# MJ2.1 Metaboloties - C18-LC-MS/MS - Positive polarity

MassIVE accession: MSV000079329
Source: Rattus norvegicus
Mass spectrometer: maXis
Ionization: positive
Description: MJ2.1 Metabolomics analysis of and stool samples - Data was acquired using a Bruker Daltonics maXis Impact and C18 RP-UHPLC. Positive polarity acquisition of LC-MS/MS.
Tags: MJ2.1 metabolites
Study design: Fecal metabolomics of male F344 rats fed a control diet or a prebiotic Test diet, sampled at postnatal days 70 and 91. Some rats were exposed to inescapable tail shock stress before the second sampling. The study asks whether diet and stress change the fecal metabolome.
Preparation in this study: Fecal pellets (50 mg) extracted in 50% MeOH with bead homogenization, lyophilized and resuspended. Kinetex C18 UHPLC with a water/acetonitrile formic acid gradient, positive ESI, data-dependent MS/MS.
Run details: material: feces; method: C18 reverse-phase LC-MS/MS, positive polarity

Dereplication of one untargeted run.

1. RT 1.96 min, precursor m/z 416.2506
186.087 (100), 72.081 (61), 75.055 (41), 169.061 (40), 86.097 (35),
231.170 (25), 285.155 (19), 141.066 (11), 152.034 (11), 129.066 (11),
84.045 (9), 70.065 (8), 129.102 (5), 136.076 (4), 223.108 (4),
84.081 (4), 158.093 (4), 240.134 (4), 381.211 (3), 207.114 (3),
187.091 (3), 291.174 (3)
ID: Likely formula C18H33N5O6 ([M+H]+, ion C18H34N5O6+). (p = 0.96).
Peak formulas, by exact mass: 70.065: C4H8N+ | 72.081: C4H10N+ | 75.055: C2H7N2O+ | 84.045: C4H6NO+ | 86.097: C5H12N+ | 129.066: C5H9N2O2+ | 129.102: C6H13N2O+ | 136.076: C8H10NO+ | 141.066: C6H9N2O2+ | 152.034: C7H6NO3+ | 169.061: C7H9N2O3+ | 186.087: C7H12N3O3+ | 231.170: C11H23N2O3+ | 285.155: C12H21N4O4+

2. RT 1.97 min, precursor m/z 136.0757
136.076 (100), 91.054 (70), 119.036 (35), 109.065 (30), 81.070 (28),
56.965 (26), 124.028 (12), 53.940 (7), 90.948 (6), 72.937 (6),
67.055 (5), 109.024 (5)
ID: Ion formula C8H10NO+; adduct and structure open. (p = 1.00).
Peak formulas, by exact mass: 67.055: C5H7+ (loss of C3H3NO) | 81.070: C6H9+ (loss of C2HNO) | 91.054: C7H7+ (loss of CH3NO) | 109.065: C7H9O+ (loss of HCN) | 136.076: C8H10NO+ (precursor)

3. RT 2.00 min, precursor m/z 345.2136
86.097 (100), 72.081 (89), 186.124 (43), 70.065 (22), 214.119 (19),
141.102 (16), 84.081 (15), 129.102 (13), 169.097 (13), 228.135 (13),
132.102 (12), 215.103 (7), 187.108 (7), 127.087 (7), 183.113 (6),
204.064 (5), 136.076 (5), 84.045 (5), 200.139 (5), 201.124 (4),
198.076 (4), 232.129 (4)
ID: Likely formula C15H28N4O5 ([M+H]+, ion C15H29N4O5+). Likely class: Polypeptides. (p = 0.93).
Peak formulas, by exact mass: 70.065: C4H8N+ | 72.081: C4H10N+ | 84.045: C4H6NO+ | 84.081: C5H10N+ | 86.097: C5H12N+ | 127.087: C6H11N2O+ | 129.102: C6H13N2O+ | 132.102: C6H14NO2+ | 136.076: C8H10NO+ | 141.102: C7H13N2O+ | 169.097: C8H13N2O2+ | 183.113: C9H15N2O2+ | 186.124: C8H16N3O2+ | 187.108: C8H15N2O3+ | 198.076: C9H12NO4+ | 200.139: C9H18N3O2+ | 201.124: C9H17N2O3+ | 214.119: C9H16N3O3+ | 215.103: C9H15N2O4+ | 228.135: C10H18N3O3+ | 232.129: C9H18N3O4+
Possible structures for C15H28N4O5 [M+H]+ (probability): 17% Val-Asn-Ile, CCC(C)C(NC(=O)C(CC(N)=O)NC(=O)C(N)C(C)C)C(=O)O | 14% Val-Asn-Leu, CC(C)CC(NC(=O)C(CC(N)=O)NC(=O)C(N)C(C)C)C(=O)O | 69% other

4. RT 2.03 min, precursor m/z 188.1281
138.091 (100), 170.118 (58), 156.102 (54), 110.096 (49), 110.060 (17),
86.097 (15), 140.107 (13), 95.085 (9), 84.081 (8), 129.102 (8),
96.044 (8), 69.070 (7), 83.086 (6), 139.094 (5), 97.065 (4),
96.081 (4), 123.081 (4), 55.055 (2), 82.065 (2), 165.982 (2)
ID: Likely formula C9H17NO3 ([M+H]+, ion C9H18NO3+). (p = 0.98).
Peak formulas, by exact mass: 69.070: C5H9+ | 83.086: C6H11+ | 84.081: C5H10N+ | 86.097: C5H12N+ | 95.085: C7H11+ (loss of C2H7NO3) | 96.044: C5H6NO+ (loss of C4H12O2) | 96.081: C6H10N+ (loss of C3H8O3) | 97.065: C6H9O+ (loss of C3H9NO2) | 110.060: C6H8NO+ (loss of C3H10O2) | 110.096: C7H12N+ (loss of C2H6O3) | 138.091: C8H12NO+ (loss of CH6O2) | 140.107: C8H14NO+ (loss of CH4O2) | 156.102: C8H14NO2+ (loss of CH4O) | 170.118: C9H16NO2+ (loss of H2O)

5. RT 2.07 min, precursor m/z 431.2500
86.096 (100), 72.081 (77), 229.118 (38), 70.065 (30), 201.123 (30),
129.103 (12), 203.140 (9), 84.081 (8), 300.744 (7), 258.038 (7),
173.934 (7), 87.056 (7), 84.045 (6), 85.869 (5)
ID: Likely formula C19H34N4O7 ([M+H]+, ion C19H35N4O7+). (p = 0.97).
Peak formulas, by exact mass: 70.065: C4H8N+ | 72.081: C4H10N+ | 84.045: C4H6NO+ | 84.081: C5H10N+ | 86.096: C5H12N+ | 87.056: C3H7N2O+ | 129.103: C6H13N2O+ | 201.123: C9H17N2O3+ | 203.140: C9H19N2O3+ | 229.118: C10H17N2O4+

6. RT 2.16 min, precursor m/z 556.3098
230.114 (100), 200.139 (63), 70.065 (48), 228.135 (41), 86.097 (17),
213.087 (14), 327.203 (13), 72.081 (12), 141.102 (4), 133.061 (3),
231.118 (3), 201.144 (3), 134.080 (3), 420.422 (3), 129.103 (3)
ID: Likely formula C24H41N7O8 ([M+H]+, ion C24H42N7O8+). (p = 0.96).
Peak formulas, by exact mass: 70.065: C4H8N+ | 72.081: C4H10N+ | 86.097: C5H12N+ | 141.102: C7H13N2O+ | 200.139: C9H18N3O2+ | 213.087: C9H13N2O4+ | 228.135: C10H18N3O3+ | 230.114: C9H16N3O4+ | 327.203: C15H27N4O4+
Possible structures for C24H41N7O8 [M+H]+ (probability): 12% CCC(C)C(NC(=O)C(N)CC(N)=O)C(=O)NC(C(=O)N1CCCC1C(=O)NC(CC(N)=O)C(=O)O)C(C)C (in silico) | 3% CC(C)CC(NC(=O)C(N)CC(N)=O)C(=O)NC(C(=O)N1CCCC1C(=O)NC(CC(N)=O)C(=O)O)C(C)C (in silico) | 85% other

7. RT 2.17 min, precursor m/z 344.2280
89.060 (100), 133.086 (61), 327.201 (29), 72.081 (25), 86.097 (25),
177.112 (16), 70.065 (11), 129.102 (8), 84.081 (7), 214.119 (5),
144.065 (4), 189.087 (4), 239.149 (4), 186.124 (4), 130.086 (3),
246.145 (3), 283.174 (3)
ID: Ion formula C14H34NO8+; adduct and structure open. Likely class: Organooxygen compounds. (p = 1.00).
Peak formulas, by exact mass: 89.060: C4H9O2+ | 133.086: C6H13O3+ | 177.112: C8H17O4+ | 327.201: C14H31O8+ (loss of NH3)

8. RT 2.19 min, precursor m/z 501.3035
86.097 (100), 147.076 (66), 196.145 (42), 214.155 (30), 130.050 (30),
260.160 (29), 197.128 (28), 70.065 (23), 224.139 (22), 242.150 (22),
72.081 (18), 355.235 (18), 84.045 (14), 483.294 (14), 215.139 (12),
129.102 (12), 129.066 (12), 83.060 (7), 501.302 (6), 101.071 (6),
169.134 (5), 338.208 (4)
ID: Likely formula C22H40N6O7 ([M+H]+, ion C22H41N6O7+). Likely class: Polypeptides. (p = 0.98).
Peak formulas, by exact mass: 70.065: C4H8N+ | 72.081: C4H10N+ | 83.060: C4H7N2+ | 84.045: C4H6NO+ | 86.097: C5H12N+ | 101.071: C4H9N2O+ | 129.066: C5H9N2O2+ | 129.102: C6H13N2O+ | 130.050: C5H8NO3+ | 147.076: C5H11N2O3+ | 169.134: C9H17N2O+ | 196.145: C10H18N3O+ | 197.128: C10H17N2O2+ | 214.155: C10H20N3O2+ | 215.139: C10H19N2O3+ | 224.139: C11H18N3O2+ | 242.150: C11H20N3O3+ | 260.160: C11H22N3O4+ | 355.235: C17H31N4O4+ | 483.294: C22H39N6O6+ (loss of H2O) | 501.302: C22H41N6O7+ (precursor)
Possible structures for C22H40N6O7 [M+H]+ (probability): 11% CC(C)CC(NC(=O)C(N)CCC(N)=O)C(=O)NC(CC(C)C)C(=O)NC(CCC(N)=O)C(=O)O (in silico) | 4% CCC(C)C(NC(=O)C(N)CCC(N)=O)C(=O)NC(CC(C)C)C(=O)NC(CCC(N)=O)C(=O)O (in silico) | 85% other

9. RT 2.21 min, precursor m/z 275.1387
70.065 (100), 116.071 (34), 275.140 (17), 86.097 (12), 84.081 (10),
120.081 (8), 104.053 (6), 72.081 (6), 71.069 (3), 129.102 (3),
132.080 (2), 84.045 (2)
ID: Best ion formula, uncertain: C15H19N2O3+. (p = 0.73).
Peak formulas, by exact mass: 70.065: C4H8N+ | 72.081: C4H10N+ | 84.081: C5H10N+ | 86.097: C5H12N+ | 116.071: C5H10NO2+ | 120.081: C8H10N+ | 275.140: C15H19N2O3+ (precursor)
Possible structures for C15H18N2O3 [M+H]+ (probability): 9% O=C(O)C1Cc2ccccc2CN1C(=O)C1CCCN1 | 4% O=C(NC1(C(=O)O)Cc2ccccc2C1)C1CCCN1 (in silico) | 87% other

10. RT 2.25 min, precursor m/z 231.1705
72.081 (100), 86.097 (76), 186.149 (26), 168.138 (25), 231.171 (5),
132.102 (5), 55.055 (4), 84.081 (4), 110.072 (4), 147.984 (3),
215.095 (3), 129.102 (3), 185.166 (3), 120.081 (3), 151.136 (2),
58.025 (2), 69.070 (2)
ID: [M+H]+ of C11H22N2O3. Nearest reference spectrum ValylIsoleucine, C(=O)(NC(C(=O)O)C(C)CC)C(N)C(C)C; the fit is partial, so an isomer is as likely. Compound class: Carboxylic acids and derivatives.
Peak formulas, by exact mass: 55.055: C4H7+ | 72.081: C4H10N+ | 84.081: C5H10N+ | 86.097: C5H12N+ | 129.102: C6H13N2O+ | 132.102: C6H14NO2+ (loss of C5H9NO) | 185.166: C10H21N2O+ (loss of CH2O2) | 231.171: C11H23N2O3+ (precursor)

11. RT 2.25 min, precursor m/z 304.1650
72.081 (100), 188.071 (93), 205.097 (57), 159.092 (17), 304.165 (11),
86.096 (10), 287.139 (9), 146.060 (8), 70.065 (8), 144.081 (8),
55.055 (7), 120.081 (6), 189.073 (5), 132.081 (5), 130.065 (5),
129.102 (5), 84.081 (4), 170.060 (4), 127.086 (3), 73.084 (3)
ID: Putatively Val-trp (C16H21N3O3, [M+H]+): CC(C)C(N)C(=O)NC(Cc1c[nH]c2ccccc12)C(=O)O Regioisomers cannot be ruled out by MS2.
Peak formulas, by exact mass: 55.055: C4H7+ | 70.065: C4H8N+ | 72.081: C4H10N+ valine immonium | 84.081: C5H10N+ | 86.096: C5H12N+ | 120.081: C8H10N+ | 127.086: C6H11N2O+ | 129.102: C6H13N2O+ | 130.065: C9H8N+ indolylmethyl (quinolinium) | 132.081: C9H10N+ | 144.081: C10H10N+ | 146.060: C9H8NO+ | 159.092: C10H11N2+ tryptophan immonium | 170.060: C11H8NO+ | 188.071: C11H10NO2+ | 205.097: C11H13N2O2+ (loss of C5H9NO) | 287.139: C16H19N2O3+ (loss of NH3) | 304.165: C16H22N3O3+ (precursor)

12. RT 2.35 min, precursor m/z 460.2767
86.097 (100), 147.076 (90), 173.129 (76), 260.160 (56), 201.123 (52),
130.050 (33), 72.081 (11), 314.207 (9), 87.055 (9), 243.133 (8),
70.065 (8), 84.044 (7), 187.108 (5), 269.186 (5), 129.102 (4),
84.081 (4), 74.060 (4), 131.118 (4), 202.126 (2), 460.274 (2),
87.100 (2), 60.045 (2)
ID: Likely formula C20H37N5O7 ([M+H]+, ion C20H38N5O7+). (p = 0.99).
Peak formulas, by exact mass: 70.065: C4H8N+ | 72.081: C4H10N+ | 84.044: C4H6NO+ | 84.081: C5H10N+ | 86.097: C5H12N+ | 87.055: C3H7N2O+ | 129.102: C6H13N2O+ | 130.050: C5H8NO3+ | 147.076: C5H11N2O3+ | 173.129: C8H17N2O2+ | 187.108: C8H15N2O3+ | 201.123: C9H17N2O3+ | 243.133: C11H19N2O4+ | 260.160: C11H22N3O4+ | 269.186: C14H25N2O3+ | 314.207: C15H28N3O4+ | 460.274: C20H38N5O7+ (precursor)

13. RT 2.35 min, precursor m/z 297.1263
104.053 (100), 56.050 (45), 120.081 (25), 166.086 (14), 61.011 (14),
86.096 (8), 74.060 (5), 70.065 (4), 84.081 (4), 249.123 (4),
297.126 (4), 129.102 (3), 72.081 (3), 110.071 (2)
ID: Putatively H-Met-Phe-OH (C14H20N2O3S, [M+H]+): CSCCC(N)C(=O)NC(Cc1ccccc1)C(=O)O. (Carboxylic acids and derivatives).
Peak formulas, by exact mass: 56.050: C3H6N+ | 61.011: C2H5S+ | 70.065: C4H8N+ | 72.081: C4H10N+ | 74.060: C3H8NO+ | 84.081: C5H10N+ | 86.096: C5H12N+ | 104.053: C4H10NS+ | 120.081: C8H10N+ phenylalanine immonium | 166.086: C9H12NO2+ | 249.123: C13H17N2O3+ (loss of CH4S) | 297.126: C14H21N2O3S+ (precursor)

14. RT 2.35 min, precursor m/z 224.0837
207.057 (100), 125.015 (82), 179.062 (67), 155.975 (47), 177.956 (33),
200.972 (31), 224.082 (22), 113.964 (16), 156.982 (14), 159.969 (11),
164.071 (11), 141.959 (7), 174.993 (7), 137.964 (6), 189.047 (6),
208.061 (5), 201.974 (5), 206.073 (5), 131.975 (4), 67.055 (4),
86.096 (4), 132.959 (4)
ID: Ion formula C12H15ClNO+; adduct and structure open. Likely class: Benzene and substituted derivatives. (p = 1.00).
Peak formulas, by exact mass: 67.055: C5H7+ | 86.096: C5H12N+ | 125.015: C7H6Cl+ (loss of C5H9NO) | 179.062: C11H12Cl+ (loss of CH3NO) | 189.047: C12H10Cl+ (loss of H2O + NH3) | 206.073: C12H13ClN+ (loss of H2O) | 207.057: C12H12ClO+ (loss of NH3) | 224.082: C12H15ClNO+ (precursor)

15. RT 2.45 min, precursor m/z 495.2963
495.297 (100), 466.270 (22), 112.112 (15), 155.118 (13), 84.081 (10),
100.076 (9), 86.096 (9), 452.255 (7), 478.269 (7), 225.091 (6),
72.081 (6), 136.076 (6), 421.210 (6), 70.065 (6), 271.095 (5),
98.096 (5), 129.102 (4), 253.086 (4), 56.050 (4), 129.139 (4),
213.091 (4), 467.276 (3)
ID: Likely formula C28H38N4O4 ([M+H]+, ion C28H39N4O4+). Likely class: Macrolactams. (p = 0.93).
Peak formulas, by exact mass: 56.050: C3H6N+ | 70.065: C4H8N+ | 72.081: C4H10N+ | 84.081: C5H10N+ | 86.096: C5H12N+ | 98.096: C6H12N+ | 100.076: C5H10NO+ | 112.112: C7H14N+ | 129.102: C6H13N2O+ | 129.139: C7H17N2+ | 136.076: C8H10NO+ | 155.118: C8H15N2O+ | 213.091: C14H13O2+ | 225.091: C15H13O2+ | 253.086: C16H13O3+ | 271.095: C14H13N3O3+• | 421.210: C25H29N2O4+ (loss of C3H10N2) | 452.255: C26H34N3O4+ (loss of C2H5N) | 466.270: C27H36N3O4+ (loss of CH3N) | 478.269: C28H36N3O4+ (loss of NH3) | 495.297: C28H39N4O4+ (precursor)
Possible structures for C28H38N4O4 [M+H]+ (probability): 17% O=C1CC2NCCCNCCCCN(CCCN1)C(=O)CCc1ccc(O)c(c1)Oc1ccc2cc1 (in silico) | 3% O=C1CC2NCCCNCCCCN(CCCN1)C(=O)C(Cc1ccc(O)cc1)c1cc2ccc1O (in silico) | 80% other

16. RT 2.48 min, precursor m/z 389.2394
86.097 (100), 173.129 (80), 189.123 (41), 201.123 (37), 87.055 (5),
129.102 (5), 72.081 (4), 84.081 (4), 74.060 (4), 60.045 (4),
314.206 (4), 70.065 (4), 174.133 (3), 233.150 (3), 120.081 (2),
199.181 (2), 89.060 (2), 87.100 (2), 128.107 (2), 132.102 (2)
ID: Likely formula C17H32N4O6 ([M+H]+, ion C17H33N4O6+). Likely class: Polypeptides. (p = 0.98).
Peak formulas, by exact mass: 72.081: C4H10N+ | 86.097: C5H12N+ | 87.055: C3H7N2O+ | 129.102: C6H13N2O+ | 173.129: C8H17N2O2+ | 189.123: C8H17N2O3+ | 201.123: C9H17N2O3+
Possible structures for C17H32N4O6 [M+H]+ (probability): 12% CC(C)CC(NC(=O)C(N)CO)C(=O)NC(CC(C)C)C(=O)NCC(=O)O (in silico) | 3% CCC(C)C(NC(=O)C(N)CO)C(=O)NC(CC(C)C)C(=O)NCC(=O)O (in silico) | 85% other

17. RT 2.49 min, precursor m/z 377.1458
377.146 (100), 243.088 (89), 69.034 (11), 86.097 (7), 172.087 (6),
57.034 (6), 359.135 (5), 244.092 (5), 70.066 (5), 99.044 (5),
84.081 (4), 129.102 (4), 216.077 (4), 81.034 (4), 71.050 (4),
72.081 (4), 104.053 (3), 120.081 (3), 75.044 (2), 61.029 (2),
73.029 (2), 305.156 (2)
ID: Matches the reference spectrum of Riboflavin. Formula C17H20N4O6, ion [M+H]+, structure Cc1cc2nc3c(=O)[nH]c(=O)nc-3n(CC(O)C(O)C(O)CO)c2cc1C. Belongs to Organoheterocyclic compounds > Pteridines and derivatives.
Peak formulas, by exact mass: 57.034: C3H5O+ | 61.029: C2H5O2+ | 69.034: C4H5O+ | 71.050: C4H7O+ | 73.029: C3H5O2+ | 75.044: C3H7O2+ | 81.034: C5H5O+ | 99.044: C5H7O2+ | 172.087: C10H10N3+ | 216.077: C11H10N3O2+ | 359.135: C17H19N4O5+ (loss of H2O) | 377.146: C17H21N4O6+ (precursor)

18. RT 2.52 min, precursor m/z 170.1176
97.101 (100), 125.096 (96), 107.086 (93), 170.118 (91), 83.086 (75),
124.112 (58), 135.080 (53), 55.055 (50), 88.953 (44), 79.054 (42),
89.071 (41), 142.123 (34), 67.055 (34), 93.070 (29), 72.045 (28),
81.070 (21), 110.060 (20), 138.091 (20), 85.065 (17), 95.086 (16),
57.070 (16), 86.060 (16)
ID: Ion formula C9H16NO2+; adduct and structure open. (p = 1.00).
Peak formulas, by exact mass: 55.055: C4H7+ | 57.070: C4H9+ | 67.055: C5H7+ | 72.045: C3H6NO+ (loss of C6H10O) | 79.054: C6H7+ (loss of C3H9NO2) | 81.070: C6H9+ (loss of C3H7NO2) | 83.086: C6H11+ (loss of C3H5NO2) | 85.065: C5H9O+ (loss of C4H7NO) | 86.060: C4H8NO+ (loss of C5H8O) | 93.070: C7H9+ (loss of C2H7NO2) | 95.086: C7H11+ (loss of C2H5NO2) | 97.101: C7H13+ (loss of C2H3NO2) | 107.086: C8H11+ (loss of CH5NO2) | 110.060: C6H8NO+ (loss of C3H8O) | 124.112: C8H14N+ (loss of CH2O2) | 125.096: C8H13O+ (loss of CH3NO) | 135.080: C9H11O+ (loss of H2O + NH3) | 138.091: C8H12NO+ (loss of CH4O) | 142.123: C8H16NO+ (loss of CO) | 170.118: C9H16NO2+ (precursor)

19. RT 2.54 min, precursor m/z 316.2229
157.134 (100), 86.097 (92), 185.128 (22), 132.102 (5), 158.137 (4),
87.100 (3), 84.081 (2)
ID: Likely formula C15H29N3O4 ([M+H]+, ion C15H30N3O4+). (p = 1.00).
Peak formulas, by exact mass: 86.097: C5H12N+ | 132.102: C6H14NO2+ | 157.134: C8H17N2O+ | 185.128: C9H17N2O2+
Possible structures for C15H29N3O4 [M+H]+ (probability): 8% Ala-Ile-Ile, CCC(C)C(NC(=O)C(NC(=O)C(C)N)C(C)CC)C(=O)O | 6% Ala-Ile-Leu, CCC(C)C(NC(=O)C(C)N)C(=O)NC(CC(C)C)C(=O)O | 5% Ala-Leu-Ile, CCC(C)C(NC(=O)C(CC(C)C)NC(=O)C(C)N)C(=O)O | 3% Ala-Leu-Leu, CC(C)CC(NC(=O)C(CC(C)C)NC(=O)C(C)N)C(=O)O | 78% other

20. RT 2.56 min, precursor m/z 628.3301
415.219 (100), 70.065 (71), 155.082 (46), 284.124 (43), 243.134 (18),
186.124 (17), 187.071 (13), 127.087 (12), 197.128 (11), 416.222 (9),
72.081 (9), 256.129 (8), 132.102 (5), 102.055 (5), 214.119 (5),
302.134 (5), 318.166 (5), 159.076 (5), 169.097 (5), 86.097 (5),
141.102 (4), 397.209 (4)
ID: Likely formula C27H45N7O10 ([M+H]+, ion C27H46N7O10+). (p = 0.93).
Peak formulas, by exact mass: 70.065: C4H8N+ | 72.081: C4H10N+ | 86.097: C5H12N+ | 102.055: C4H8NO2+ | 127.087: C6H11N2O+ | 132.102: C6H14NO2+ | 141.102: C7H13N2O+ | 155.082: C7H11N2O2+ | 159.076: C6H11N2O3+ | 169.097: C8H13N2O2+ | 186.124: C8H16N3O2+ | 187.071: C7H11N2O4+ | 197.128: C10H17N2O2+ | 214.119: C9H16N3O3+ | 243.134: C11H19N2O4+ | 256.129: C11H18N3O4+ | 284.124: C12H18N3O5+ | 302.134: C12H20N3O6+ | 318.166: C13H24N3O6+ | 415.219: C18H31N4O7+
